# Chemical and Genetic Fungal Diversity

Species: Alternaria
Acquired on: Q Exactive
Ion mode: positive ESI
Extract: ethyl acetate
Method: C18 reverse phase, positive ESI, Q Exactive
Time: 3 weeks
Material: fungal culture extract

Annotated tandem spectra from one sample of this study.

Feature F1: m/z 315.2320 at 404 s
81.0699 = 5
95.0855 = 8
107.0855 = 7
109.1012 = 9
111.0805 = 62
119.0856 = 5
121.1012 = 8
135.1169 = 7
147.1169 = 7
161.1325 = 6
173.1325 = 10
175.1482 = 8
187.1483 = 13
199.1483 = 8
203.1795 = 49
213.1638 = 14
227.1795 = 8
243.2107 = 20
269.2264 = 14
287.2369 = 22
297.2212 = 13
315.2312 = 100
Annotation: The ion is C21H31O2+.
Fragment ions: 315.2312 precursor | 297.2212 C21H29O+ loss of H2O | 287.2369 C20H31O+ loss of CO | 269.2264 C20H29+ loss of CH2O2 | 243.2107 C18H27+ loss of C3H4O2 | 227.1795 C17H23+ loss of C4H8O2 | 213.1638 C16H21+ loss of C5H10O2 | 203.1795 C15H23+ loss of C6H8O2 | 199.1483 C15H19+ loss of C6H12O2 | 187.1483 C14H19+ loss of C7H12O2 | 175.1482 C13H19+ loss of C8H12O2 | 173.1325 C13H17+ loss of C8H14O2 | 161.1325 C12H17+ loss of C9H14O2 | 147.1169 C11H15+ loss of C10H16O2 | 135.1169 C10H15+ loss of C11H16O2 | 119.0856 C9H11+ loss of C12H20O2 | 111.0805 C7H11O+ | 109.1012 C8H13+ | 107.0855 C8H11+ | 95.0855 C7H11+ | 81.0699 C6H9+

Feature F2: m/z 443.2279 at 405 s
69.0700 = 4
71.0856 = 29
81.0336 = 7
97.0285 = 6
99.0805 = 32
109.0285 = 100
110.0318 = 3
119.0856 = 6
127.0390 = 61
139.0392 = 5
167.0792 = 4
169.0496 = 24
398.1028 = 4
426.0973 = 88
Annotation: The ion is C22H35O9+.
Fragment ions: 169.0496 C8H9O4+ | 139.0392 C7H7O3+ | 127.0390 C6H7O3+ | 119.0856 C9H11+ | 109.0285 C6H5O2+ | 99.0805 C6H11O+ | 97.0285 C5H5O2+ | 81.0336 C5H5O+ | 71.0856 C5H11+

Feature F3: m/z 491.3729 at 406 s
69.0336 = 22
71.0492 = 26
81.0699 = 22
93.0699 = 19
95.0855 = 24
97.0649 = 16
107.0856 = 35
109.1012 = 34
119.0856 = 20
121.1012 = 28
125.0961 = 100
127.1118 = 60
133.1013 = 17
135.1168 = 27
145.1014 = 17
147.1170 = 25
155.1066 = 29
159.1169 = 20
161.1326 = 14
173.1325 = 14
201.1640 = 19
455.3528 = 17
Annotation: The ion is C30H51O5+. Likely class: Prenol lipids.
Fragment ions: 455.3528 C30H47O3+ loss of 2 H2O | 201.1640 C15H21+ | 173.1325 C13H17+ | 161.1326 C12H17+ | 159.1169 C12H15+ | 155.1066 C9H15O2+ | 147.1170 C11H15+ | 145.1014 C11H13+ | 135.1168 C10H15+ | 133.1013 C10H13+ | 127.1118 C8H15O+ | 125.0961 C8H13O+ | 119.0856 C9H11+ | 109.1012 C8H13+ | 107.0856 C8H11+ | 97.0649 C6H9O+ | 95.0855 C7H11+ | 93.0699 C7H9+ | 81.0699 C6H9+ | 71.0492 C4H7O+ | 69.0336 C4H5O+

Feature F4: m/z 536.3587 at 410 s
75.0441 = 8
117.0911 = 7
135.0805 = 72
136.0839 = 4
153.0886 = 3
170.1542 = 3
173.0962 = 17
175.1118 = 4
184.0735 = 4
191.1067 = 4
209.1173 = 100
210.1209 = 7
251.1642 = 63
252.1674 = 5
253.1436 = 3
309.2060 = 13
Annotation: C30H50NO7+; most likely C30H46O7 as [M+NH4]+. No structure assigned. Likely class: Benzene and substituted derivatives.
Fragment ions: 309.2060 C18H29O4+ | 251.1642 C15H23O3+ | 209.1173 C12H17O3+ | 191.1067 C12H15O2+ | 173.0962 C12H13O+ | 135.0805 C9H11O+ | 117.0911 C6H13O2+ | 75.0441 C3H7O2+

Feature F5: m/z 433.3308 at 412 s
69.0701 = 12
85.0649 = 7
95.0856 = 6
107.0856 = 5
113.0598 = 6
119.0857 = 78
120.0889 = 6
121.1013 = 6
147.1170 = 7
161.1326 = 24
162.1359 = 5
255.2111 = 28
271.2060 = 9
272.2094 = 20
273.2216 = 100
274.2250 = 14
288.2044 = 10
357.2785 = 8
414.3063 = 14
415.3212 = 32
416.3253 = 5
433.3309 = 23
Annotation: The ion is C27H45O4+.
Fragment ions: 433.3309 precursor | 415.3212 C27H43O3+ loss of H2O | 357.2785 C24H37O2+ loss of C3H8O2 | 273.2216 C19H29O+ loss of C8H16O3 | 271.2060 C19H27O+ loss of C8H18O3 | 255.2111 C19H27+ loss of C8H18O4 | 161.1326 C12H17+ | 147.1170 C11H15+ | 119.0857 C9H11+ | 113.0598 C6H9O2+ | 107.0856 C8H11+ | 95.0856 C7H11+ | 85.0649 C5H9O+ | 69.0701 C5H9+

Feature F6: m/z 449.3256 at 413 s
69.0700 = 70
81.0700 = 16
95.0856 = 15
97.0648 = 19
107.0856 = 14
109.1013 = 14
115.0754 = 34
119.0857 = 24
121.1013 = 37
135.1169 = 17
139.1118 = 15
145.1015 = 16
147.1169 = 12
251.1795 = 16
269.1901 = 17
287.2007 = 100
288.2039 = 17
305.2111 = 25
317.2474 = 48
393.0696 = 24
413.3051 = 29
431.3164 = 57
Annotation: The ion is C27H45O5+.
Fragment ions: 431.3164 C27H43O4+ loss of H2O | 413.3051 C27H41O3+ loss of 2 H2O | 317.2474 C21H33O2+ loss of C6H12O3 | 305.2111 C19H29O3+ loss of C8H16O2 | 287.2007 C19H27O2+ loss of C8H18O3 | 147.1169 C11H15+ | 145.1015 C11H13+ | 139.1118 C9H15O+ | 135.1169 C10H15+ | 119.0857 C9H11+ | 115.0754 C6H11O2+ | 109.1013 C8H13+ | 107.0856 C8H11+ | 97.0648 C6H9O+ | 95.0856 C7H11+ | 81.0700 C6H9+ | 69.0700 C5H9+

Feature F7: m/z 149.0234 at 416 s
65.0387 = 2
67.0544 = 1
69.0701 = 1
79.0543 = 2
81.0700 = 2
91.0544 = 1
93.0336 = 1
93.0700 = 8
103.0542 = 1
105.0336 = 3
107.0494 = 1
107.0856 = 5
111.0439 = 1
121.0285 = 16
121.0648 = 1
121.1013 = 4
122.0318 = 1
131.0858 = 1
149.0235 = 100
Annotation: The ion is C8H5O3+.
Fragment ions: 149.0235 precursor | 121.0285 C7H5O2+ loss of CO | 105.0336 C7H5O+ loss of CO2 | 93.0336 C6H5O+ loss of C2O2 | 65.0387 C5H5+ loss of C3O3

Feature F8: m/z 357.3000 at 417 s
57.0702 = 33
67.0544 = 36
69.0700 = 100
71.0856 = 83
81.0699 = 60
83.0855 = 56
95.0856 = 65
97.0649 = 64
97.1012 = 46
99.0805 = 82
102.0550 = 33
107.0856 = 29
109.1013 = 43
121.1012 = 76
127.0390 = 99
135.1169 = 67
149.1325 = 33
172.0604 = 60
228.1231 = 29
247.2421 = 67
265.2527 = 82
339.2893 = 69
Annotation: C21H41O4+; most likely C21H40O4 as [M+H]+. No structure assigned. Likely class: Glycerolipids.
Fragment ions: 339.2893 C21H39O3+ loss of H2O | 265.2527 C18H33O+ loss of C3H8O3 | 247.2421 C18H31+ loss of C3H10O4 | 149.1325 C11H17+ | 135.1169 C10H15+ | 127.0390 C6H7O3+ | 109.1013 C8H13+ | 107.0856 C8H11+ | 99.0805 C6H11O+ | 97.1012 C7H13+ | 97.0649 C6H9O+ | 95.0856 C7H11+ | 83.0855 C6H11+ | 81.0699 C6H9+ | 71.0856 C5H11+ | 69.0700 C5H9+ | 67.0544 C5H7+ | 57.0702 C4H9+

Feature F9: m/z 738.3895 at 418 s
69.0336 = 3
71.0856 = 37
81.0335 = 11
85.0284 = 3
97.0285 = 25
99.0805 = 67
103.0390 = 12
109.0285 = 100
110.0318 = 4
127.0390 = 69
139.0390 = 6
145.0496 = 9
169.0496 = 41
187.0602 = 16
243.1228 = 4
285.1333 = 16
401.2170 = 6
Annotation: C34H60NO16+; most likely C34H56O16 as [M+NH4]+. No structure assigned. Likely class: Saccharolipids.
Fragment ions: 401.2170 C20H33O8+ | 285.1333 C14H21O6+ | 243.1228 C12H19O5+ | 187.0602 C8H11O5+ | 169.0496 C8H9O4+ | 145.0496 C6H9O4+ | 139.0390 C7H7O3+ | 127.0390 C6H7O3+ | 109.0285 C6H5O2+ | 103.0390 C4H7O3+ | 99.0805 C6H11O+ | 97.0285 C5H5O2+ | 81.0335 C5H5O+ | 71.0856 C5H11+

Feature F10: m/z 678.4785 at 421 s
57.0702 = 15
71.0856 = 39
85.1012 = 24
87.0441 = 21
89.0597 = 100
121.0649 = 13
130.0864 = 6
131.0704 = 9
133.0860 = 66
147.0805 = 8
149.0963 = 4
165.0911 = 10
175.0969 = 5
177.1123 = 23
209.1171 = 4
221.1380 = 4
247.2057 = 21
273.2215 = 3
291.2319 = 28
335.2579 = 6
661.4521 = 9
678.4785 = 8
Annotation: The ion is C35H68NO11+.
Fragment ions: 678.4785 precursor | 661.4521 C35H65O11+ loss of NH3 | 335.2579 C21H35O3+ | 291.2319 C19H31O2+ | 247.2057 C17H27O+ | 177.1123 C8H17O4+ | 175.0969 C8H15O4+ | 165.0911 C10H13O2+ | 149.0963 C10H13O+ | 147.0805 C10H11O+ | 133.0860 C6H13O3+ | 131.0704 C6H11O3+ | 121.0649 C8H9O+ | 89.0597 C4H9O2+ | 87.0441 C4H7O2+ | 85.1012 C6H13+ | 71.0856 C5H11+ | 57.0702 C4H9+

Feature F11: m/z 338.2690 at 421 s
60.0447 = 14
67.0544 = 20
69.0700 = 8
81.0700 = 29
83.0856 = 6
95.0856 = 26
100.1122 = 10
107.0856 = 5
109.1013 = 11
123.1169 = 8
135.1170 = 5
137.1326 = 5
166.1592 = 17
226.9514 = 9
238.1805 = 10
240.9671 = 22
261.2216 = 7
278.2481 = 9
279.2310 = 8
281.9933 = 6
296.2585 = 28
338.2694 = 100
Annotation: The ion is C20H36NO3+.
Fragment ions: 338.2694 precursor | 296.2585 C18H34NO2+ loss of C2H2O | 278.2481 C18H32NO+ loss of C2H4O2 | 261.2216 C18H29O+ loss of C2H7NO2 | 238.1805 C14H24NO2+ loss of C6H12O | 166.1592 C11H20N+ loss of C9H16O3 | 137.1326 C10H17+ | 135.1170 C10H15+ | 123.1169 C9H15+ | 109.1013 C8H13+ | 107.0856 C8H11+ | 100.1122 C6H14N+ | 95.0856 C7H11+ | 83.0856 C6H11+ | 81.0700 C6H9+ | 69.0700 C5H9+ | 67.0544 C5H7+ | 60.0447 C2H6NO+

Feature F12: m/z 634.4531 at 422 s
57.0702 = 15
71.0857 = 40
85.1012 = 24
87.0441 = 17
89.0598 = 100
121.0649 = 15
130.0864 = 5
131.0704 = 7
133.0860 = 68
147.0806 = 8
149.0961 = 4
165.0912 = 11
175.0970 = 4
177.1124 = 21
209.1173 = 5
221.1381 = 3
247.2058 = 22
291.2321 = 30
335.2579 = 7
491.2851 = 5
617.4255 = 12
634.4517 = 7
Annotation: Neutral formula C33H60O10 ([M+NH4]+); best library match Nonoxynol-9, SMILES CCCCCCCCCc1ccc(OCCOCCOCCOCCOCCOCCOCCOCCOCCO)cc1. Class: Benzenoids > Phenol ethers.
Fragment ions: 634.4517 precursor | 617.4255 C33H61O10+ loss of NH3 | 491.2851 C24H43O10+ loss of C9H21N | 335.2579 C21H35O3+ | 291.2321 C19H31O2+ | 247.2058 C17H27O+ | 221.1381 C10H21O5+ | 209.1173 C12H17O3+ | 177.1124 C8H17O4+ | 175.0970 C8H15O4+ | 165.0912 C10H13O2+ | 149.0961 C10H13O+ | 147.0806 C10H11O+ | 133.0860 C6H13O3+ | 131.0704 C6H11O3+ | 121.0649 C8H9O+ | 89.0598 C4H9O2+ | 87.0441 C4H7O2+ | 85.1012 C6H13+ | 71.0857 C5H11+ | 57.0702 C4H9+
